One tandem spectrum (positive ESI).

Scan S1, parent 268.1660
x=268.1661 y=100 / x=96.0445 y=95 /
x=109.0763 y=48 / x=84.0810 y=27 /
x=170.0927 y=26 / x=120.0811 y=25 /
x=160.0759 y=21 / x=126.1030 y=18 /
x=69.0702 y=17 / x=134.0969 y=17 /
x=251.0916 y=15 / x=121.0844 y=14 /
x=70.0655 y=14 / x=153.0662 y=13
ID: Ion formula C13H22N3O3+; adduct and structure open. (p = 0.92). RT = 88 s.
Assigned peaks: 69.0702 = C5H9+ | 70.0655 = C4H8N+ | 84.0810 = C5H10N+ | 96.0445 = C5H6NO+ | 109.0763 = C6H9N2+ | 120.0811 = C8H10N+ | 126.1030 = C6H12N3+ | 134.0969 = C9H12N+ | 153.0662 = C7H9N2O2+ | 160.0759 = C10H10NO+ | 170.0927 = C7H12N3O2+ loss of C6H10O | 268.1661 = precursor

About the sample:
Organism: Homo sapiens
Acquired on: Q Exactive
Preparation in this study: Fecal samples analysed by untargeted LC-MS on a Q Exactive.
Material: feces
Clinical group: inflammatory bowel disease
Study: IBD Stool Samples Metabolomics
